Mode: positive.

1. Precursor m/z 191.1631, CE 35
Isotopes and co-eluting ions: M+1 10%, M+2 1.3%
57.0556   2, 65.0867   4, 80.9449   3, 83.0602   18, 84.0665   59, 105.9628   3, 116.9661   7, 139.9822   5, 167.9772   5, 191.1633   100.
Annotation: Not annotated. Observed at 259 s.

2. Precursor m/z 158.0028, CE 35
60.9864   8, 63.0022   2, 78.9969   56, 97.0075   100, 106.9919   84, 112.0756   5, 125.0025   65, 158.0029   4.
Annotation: No confident match or formula. Observed at 254 s.

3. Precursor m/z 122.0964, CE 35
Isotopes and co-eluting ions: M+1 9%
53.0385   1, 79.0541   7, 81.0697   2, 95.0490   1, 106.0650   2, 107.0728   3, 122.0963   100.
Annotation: Composition C8H12N+; not identified further. Likely class: Pyridines and derivatives. (p = 1.00). Observed at 247 s.
Fragment ions: 53.0385 C4H5+ (loss of C4H7N) | 79.0541 C6H7+ (loss of C2H5N) | 81.0697 C6H9+ (loss of C2H3N) | 106.0650 C7H8N+ (loss of CH4) | 107.0728 C7H9N+• | 122.0963 C8H12N+ (precursor)

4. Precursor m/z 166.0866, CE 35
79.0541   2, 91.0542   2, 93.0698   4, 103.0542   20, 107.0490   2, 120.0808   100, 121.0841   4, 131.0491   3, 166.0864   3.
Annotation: C9H11NO2, seen as [M+H]+. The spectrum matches Phenylalanine, C(N)(Cc1ccccc1)C(=O)O (MSI level 2). (Carboxylic acids and derivatives). Observed at 254 s.
Fragment ions: 79.0541 C6H7+ (loss of C3H5NO2) | 91.0542 C7H7+ (loss of C2H5NO2) | 93.0698 C7H9+ (loss of C2H3NO2) | 103.0542 C8H7+ (loss of CH5NO2) | 107.0490 C7H7O+ (loss of C2H5NO) | 120.0808 C8H10N+ (loss of CH2O2) | 131.0491 C9H7O+ (loss of H2O + NH3) | 166.0864 C9H12NO2+ (precursor)

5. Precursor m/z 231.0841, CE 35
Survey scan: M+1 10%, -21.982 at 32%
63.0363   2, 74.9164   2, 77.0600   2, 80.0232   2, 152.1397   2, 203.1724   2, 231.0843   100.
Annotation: Unassigned. Observed at 257 s.

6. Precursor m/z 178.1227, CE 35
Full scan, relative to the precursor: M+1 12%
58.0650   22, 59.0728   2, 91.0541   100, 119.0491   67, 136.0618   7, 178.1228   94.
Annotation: C11H16NO+; most likely C11H15NO as [M+H]+. No structure assigned. (p = 0.89). Observed at 242 s.
Fragment ions: 58.0650 C3H8N+ | 91.0541 C7H7+ (loss of C4H9NO) | 119.0491 C8H7O+ (loss of C3H9N) | 178.1228 C11H16NO+ (precursor)

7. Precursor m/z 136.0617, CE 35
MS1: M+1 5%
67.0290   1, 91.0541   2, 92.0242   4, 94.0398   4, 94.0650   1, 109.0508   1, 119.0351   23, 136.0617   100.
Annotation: [M+H]+, C5H5N5, Nc1ncnc2[nH]cnc12, Adenine [level 2]. Compound class: Organoheterocyclic compounds / Imidazopyrimidines. Observed at 252 s.
Fragment ions: 67.0290 C3H3N2+ (loss of C2H3N3) | 92.0242 C4H2N3+ (loss of CH4N2) | 94.0398 C4H4N3+ (loss of CH2N2) | 109.0508 C4H5N4+ (loss of HCN) | 119.0351 C5H3N4+ (loss of NH3) | 136.0617 C5H6N5+ (precursor)

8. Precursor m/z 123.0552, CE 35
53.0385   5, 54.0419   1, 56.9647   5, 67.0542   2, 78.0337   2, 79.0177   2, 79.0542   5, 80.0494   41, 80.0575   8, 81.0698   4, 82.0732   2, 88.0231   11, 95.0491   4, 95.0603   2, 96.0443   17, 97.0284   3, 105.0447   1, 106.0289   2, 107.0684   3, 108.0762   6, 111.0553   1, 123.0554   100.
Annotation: Tentative: Nicotinamide (C6H6N2O, [M+H]+), NC(=O)c1cccnc1, or a close isomer. The spectrum does not separate it from Isonicotinamide (NC(=O)c1ccncc1). Belongs to Pyridines and derivatives. Observed at 249 s.
Fragment ions: 53.0385 C4H5+ (loss of C2H2N2O) | 78.0337 C5H4N+ (loss of CH3NO) | 80.0494 C5H6N+ (loss of HNCO) | 96.0443 C5H6NO+ (loss of HCN) | 105.0447 C6H5N2+ (loss of H2O) | 106.0289 C6H4NO+ (loss of NH3) | 123.0554 C6H7N2O+ (precursor)

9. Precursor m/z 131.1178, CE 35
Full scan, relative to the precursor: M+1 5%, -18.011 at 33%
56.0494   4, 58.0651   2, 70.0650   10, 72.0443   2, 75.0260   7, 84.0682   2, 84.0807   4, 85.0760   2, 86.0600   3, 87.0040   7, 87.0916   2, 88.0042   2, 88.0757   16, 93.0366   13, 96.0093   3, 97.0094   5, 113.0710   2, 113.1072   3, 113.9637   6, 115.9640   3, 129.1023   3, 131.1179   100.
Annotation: Composition C6H15N2O+; not identified further. Likely class: Diazinanes. Possibly formed in the source. (p = 0.99). Observed at 260 s.
Fragment ions: 56.0494 C3H6N+ (loss of C3H9NO) | 58.0651 C3H8N+ (loss of C3H7NO) | 70.0650 C4H8N+ (loss of C2H7NO) | 72.0443 C3H6NO+ (loss of C3H9N) | 84.0807 C5H10N+ (loss of CH5NO) | 85.0760 C4H9N2+ (loss of C2H6O) | 86.0600 C4H8NO+ (loss of C2H7N) | 87.0916 C4H11N2+ (loss of C2H4O) | 88.0757 C4H10NO+ (loss of C2H5N) | 113.1072 C6H13N2+ (loss of H2O) | 131.1179 C6H15N2O+ (precursor)

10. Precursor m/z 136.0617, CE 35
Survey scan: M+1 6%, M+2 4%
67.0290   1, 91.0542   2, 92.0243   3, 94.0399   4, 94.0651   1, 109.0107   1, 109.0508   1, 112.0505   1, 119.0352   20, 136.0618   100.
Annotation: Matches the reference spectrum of Adenine. Formula C5H5N5, ion [M+H]+, structure c1(N)ncnc2[nH]cnc12. Belongs to Imidazopyrimidines. Observed at 241 s.
Fragment ions: 67.0290 C3H3N2+ (loss of C2H3N3) | 92.0243 C4H2N3+ (loss of CH4N2) | 94.0399 C4H4N3+ (loss of CH2N2) | 109.0508 C4H5N4+ (loss of HCN) | 119.0352 C5H3N4+ (loss of NH3) | 136.0618 C5H6N5+ (precursor)

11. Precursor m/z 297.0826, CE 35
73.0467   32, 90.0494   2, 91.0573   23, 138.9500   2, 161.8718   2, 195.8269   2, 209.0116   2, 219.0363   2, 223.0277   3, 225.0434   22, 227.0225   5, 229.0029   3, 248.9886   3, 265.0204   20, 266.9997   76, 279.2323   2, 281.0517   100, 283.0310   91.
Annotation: No annotation. Observed at 242 s.

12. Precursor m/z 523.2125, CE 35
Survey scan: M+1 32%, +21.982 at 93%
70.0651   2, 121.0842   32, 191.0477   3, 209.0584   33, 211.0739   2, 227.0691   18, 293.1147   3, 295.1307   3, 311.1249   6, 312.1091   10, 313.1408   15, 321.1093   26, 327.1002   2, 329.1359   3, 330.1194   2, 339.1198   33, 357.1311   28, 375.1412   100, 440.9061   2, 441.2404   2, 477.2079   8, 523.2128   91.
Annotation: No annotation. Observed at 253 s.

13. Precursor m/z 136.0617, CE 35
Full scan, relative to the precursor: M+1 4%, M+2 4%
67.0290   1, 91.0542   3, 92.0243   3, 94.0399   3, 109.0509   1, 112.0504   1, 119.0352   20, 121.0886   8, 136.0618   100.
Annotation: Composition C5H6N5+; not identified further. Likely class: Imidazopyrimidines. (p = 1.00). Observed at 256 s.
Fragment ions: 67.0290 C3H3N2+ (loss of C2H3N3) | 92.0243 C4H2N3+ (loss of CH4N2) | 94.0399 C4H4N3+ (loss of CH2N2) | 109.0509 C4H5N4+ (loss of HCN) | 119.0352 C5H3N4+ (loss of NH3) | 136.0618 C5H6N5+ (precursor)

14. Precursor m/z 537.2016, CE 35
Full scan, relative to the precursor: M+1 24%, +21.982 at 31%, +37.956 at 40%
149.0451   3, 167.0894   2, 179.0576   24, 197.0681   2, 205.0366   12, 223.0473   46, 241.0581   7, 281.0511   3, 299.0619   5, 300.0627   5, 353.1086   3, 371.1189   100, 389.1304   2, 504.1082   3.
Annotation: Unassigned. Observed at 253 s.

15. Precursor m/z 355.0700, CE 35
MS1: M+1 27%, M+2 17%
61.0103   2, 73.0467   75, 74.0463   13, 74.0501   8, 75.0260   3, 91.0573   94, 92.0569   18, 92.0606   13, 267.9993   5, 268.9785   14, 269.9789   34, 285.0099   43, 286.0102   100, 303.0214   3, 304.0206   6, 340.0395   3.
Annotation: Not annotated. Observed at 240 s.

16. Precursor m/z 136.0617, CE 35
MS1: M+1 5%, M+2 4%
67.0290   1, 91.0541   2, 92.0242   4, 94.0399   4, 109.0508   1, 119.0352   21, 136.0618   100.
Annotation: [M+H]+ of Adenine (C5H5N5); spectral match. n1c[nH]c2ncnc(N)c12. Belongs to Organoheterocyclic compounds > Imidazopyrimidines. Observed at 248 s.
Fragment ions: 67.0290 C3H3N2+ (loss of C2H3N3) | 92.0242 C4H2N3+ (loss of CH4N2) | 94.0399 C4H4N3+ (loss of CH2N2) | 109.0508 C4H5N4+ (loss of HCN) | 119.0352 C5H3N4+ (loss of NH3) | 136.0618 C5H6N5+ (precursor)

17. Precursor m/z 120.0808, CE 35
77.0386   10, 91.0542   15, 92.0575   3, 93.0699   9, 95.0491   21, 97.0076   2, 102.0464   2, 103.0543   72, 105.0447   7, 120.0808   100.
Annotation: No annotation. Observed at 252 s.

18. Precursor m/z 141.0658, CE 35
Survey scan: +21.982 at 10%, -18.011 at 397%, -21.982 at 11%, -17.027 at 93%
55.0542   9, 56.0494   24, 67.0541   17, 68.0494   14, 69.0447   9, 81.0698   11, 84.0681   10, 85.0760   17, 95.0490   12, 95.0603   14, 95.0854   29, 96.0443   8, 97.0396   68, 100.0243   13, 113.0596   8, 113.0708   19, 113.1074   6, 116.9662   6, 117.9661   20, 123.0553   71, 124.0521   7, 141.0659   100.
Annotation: Composition C6H9N2O2+; not identified further. (p = 0.95). Observed at 247 s.
Fragment ions: 55.0542 C4H7+ (loss of C2H2N2O2) | 56.0494 C3H6N+ (loss of C3H3NO2) | 67.0541 C5H7+ (loss of CH2N2O2) | 68.0494 C4H6N+ (loss of C2H3NO2) | 69.0447 C3H5N2+ (loss of C3H4O2) | 85.0760 C4H9N2+ (loss of C2O2) | 95.0603 C5H7N2+ (loss of CH2O2) | 96.0443 C5H6NO+ (loss of CH3NO) | 97.0396 C4H5N2O+ (loss of C2H4O) | 113.0708 C5H9N2O+ (loss of CO) | 123.0553 C6H7N2O+ (loss of H2O) | 141.0659 C6H9N2O2+ (precursor)

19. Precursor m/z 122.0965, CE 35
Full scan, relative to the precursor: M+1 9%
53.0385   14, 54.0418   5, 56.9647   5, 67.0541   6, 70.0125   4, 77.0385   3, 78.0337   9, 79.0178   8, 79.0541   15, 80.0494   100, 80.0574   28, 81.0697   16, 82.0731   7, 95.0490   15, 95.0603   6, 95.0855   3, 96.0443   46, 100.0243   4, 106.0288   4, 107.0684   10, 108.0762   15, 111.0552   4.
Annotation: Composition C8H12N+; not identified further. (p = 0.97). Observed at 241 s.
Fragment ions: 53.0385 C4H5+ (loss of C4H7N) | 67.0541 C5H7+ (loss of C3H5N) | 78.0337 C5H4N+ (loss of C3H8) | 79.0541 C6H7+ (loss of C2H5N) | 80.0494 C5H6N+ (loss of C3H6) | 81.0697 C6H9+ (loss of C2H3N)

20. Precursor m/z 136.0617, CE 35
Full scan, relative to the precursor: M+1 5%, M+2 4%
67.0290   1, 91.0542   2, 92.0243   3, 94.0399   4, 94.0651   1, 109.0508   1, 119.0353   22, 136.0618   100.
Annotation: Putatively Adenine (C5H5N5, [M+H]+): Nc1ncnc2[nH]cnc12. Compound class: Imidazopyrimidines. Observed at 245 s.
Fragment ions: 67.0290 C3H3N2+ (loss of C2H3N3) | 92.0243 C4H2N3+ (loss of CH4N2) | 94.0399 C4H4N3+ (loss of CH2N2) | 109.0508 C4H5N4+ (loss of HCN) | 119.0353 C5H3N4+ (loss of NH3) | 136.0618 C5H6N5+ (precursor)

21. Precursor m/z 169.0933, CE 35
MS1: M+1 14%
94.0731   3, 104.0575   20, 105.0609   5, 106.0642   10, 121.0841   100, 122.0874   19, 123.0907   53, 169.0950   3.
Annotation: No confident match or formula. Observed at 253 s.

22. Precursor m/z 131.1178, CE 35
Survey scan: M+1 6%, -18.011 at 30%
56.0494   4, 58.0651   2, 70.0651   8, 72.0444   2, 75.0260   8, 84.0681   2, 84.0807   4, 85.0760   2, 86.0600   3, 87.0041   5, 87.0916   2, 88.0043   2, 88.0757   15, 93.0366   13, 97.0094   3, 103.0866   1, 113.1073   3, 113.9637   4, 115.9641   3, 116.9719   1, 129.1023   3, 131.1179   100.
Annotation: Composition C6H15N2O+; not identified further. Likely class: Diazinanes. Possibly formed in the source. (p = 0.99). Observed at 250 s.
Fragment ions: 56.0494 C3H6N+ (loss of C3H9NO) | 58.0651 C3H8N+ (loss of C3H7NO) | 70.0651 C4H8N+ (loss of C2H7NO) | 72.0444 C3H6NO+ (loss of C3H9N) | 84.0807 C5H10N+ (loss of CH5NO) | 85.0760 C4H9N2+ (loss of C2H6O) | 86.0600 C4H8NO+ (loss of C2H7N) | 87.0916 C4H11N2+ (loss of C2H4O) | 88.0757 C4H10NO+ (loss of C2H5N) | 103.0866 C4H11N2O+ (loss of C2H4) | 113.1073 C6H13N2+ (loss of H2O) | 131.1179 C6H15N2O+ (precursor)

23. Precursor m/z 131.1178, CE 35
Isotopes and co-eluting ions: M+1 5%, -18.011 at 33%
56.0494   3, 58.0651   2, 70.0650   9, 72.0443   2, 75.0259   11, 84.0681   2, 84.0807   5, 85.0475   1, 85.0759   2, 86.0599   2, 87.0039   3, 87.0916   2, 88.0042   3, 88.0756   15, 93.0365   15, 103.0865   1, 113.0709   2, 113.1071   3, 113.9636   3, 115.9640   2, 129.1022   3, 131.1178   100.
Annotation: Composition C6H15N2O+; not identified further. Likely class: Diazinanes. Possibly formed in the source. (p = 0.99). Observed at 244 s.
Fragment ions: 56.0494 C3H6N+ (loss of C3H9NO) | 58.0651 C3H8N+ (loss of C3H7NO) | 70.0650 C4H8N+ (loss of C2H7NO) | 72.0443 C3H6NO+ (loss of C3H9N) | 84.0807 C5H10N+ (loss of CH5NO) | 85.0759 C4H9N2+ (loss of C2H6O) | 86.0599 C4H8NO+ (loss of C2H7N) | 87.0916 C4H11N2+ (loss of C2H4O) | 88.0756 C4H10NO+ (loss of C2H5N) | 103.0865 C4H11N2O+ (loss of C2H4) | 113.1071 C6H13N2+ (loss of H2O) | 131.1178 C6H15N2O+ (precursor)

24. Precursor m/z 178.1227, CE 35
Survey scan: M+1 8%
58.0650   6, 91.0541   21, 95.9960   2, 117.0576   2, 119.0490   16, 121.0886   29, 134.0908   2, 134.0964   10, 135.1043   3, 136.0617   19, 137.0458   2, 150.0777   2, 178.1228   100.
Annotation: Composition C11H16NO+; not identified further. (p = 0.96). Observed at 257 s.
Fragment ions: 58.0650 C3H8N+ | 91.0541 C7H7+ (loss of C4H9NO) | 119.0490 C8H7O+ (loss of C3H9N) | 121.0886 C8H11N+• | 134.0964 C9H12N+ (loss of C2H4O) | 178.1228 C11H16NO+ (precursor)
Possible structures for C11H16NO [M]+ (probability): (4-acetylphenyl)-trimethylazanium, CC(=O)c1ccc([N+](C)(C)C)cc1, p=0.14 | (3-acetylphenyl)-trimethylazanium, CC(=O)c1cccc([N+](C)(C)C)c1, p=0.10 | trimethyl(phenacyl)azanium, C[N+](C)(C)CC(=O)c1ccccc1, p=0.05 | (2-acetylphenyl)-trimethylazanium, CC(=O)c1ccccc1[N+](C)(C)C, p=0.05 | none of these, p=0.66

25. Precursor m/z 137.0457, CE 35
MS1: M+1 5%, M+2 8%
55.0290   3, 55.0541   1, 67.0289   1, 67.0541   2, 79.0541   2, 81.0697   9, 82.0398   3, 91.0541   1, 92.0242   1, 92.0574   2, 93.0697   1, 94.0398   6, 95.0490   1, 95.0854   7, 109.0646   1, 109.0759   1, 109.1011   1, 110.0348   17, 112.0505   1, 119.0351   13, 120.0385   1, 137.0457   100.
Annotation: Level 2: Hypoxanthine | C5H4N4O | [M+H]+ | O=c1[nH]cnc2[nH]cnc12. Class: Organoheterocyclic compounds / Imidazopyrimidines. Observed at 242 s.
Fragment ions: 55.0290 C2H3N2+ (loss of C3H2N2O) | 67.0289 C3H3N2+ (loss of C2H2N2O) | 82.0398 C3H4N3+ (loss of C2HNO) | 92.0242 C4H2N3+ (loss of CH3NO) | 94.0398 C4H4N3+ (loss of HNCO) | 110.0348 C4H4N3O+ (loss of HCN) | 119.0351 C5H3N4+ (loss of H2O) | 137.0457 C5H5N4O+ (precursor)

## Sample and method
Organism or sample type: Homo sapiens
Instrument: Thermo Orbitrap Fusion Lumos Tribrid
Material: pre-infusion CD19 CAR-T cells
Clinical group: leukemia
Method: reversed-phase positive mode
Sample: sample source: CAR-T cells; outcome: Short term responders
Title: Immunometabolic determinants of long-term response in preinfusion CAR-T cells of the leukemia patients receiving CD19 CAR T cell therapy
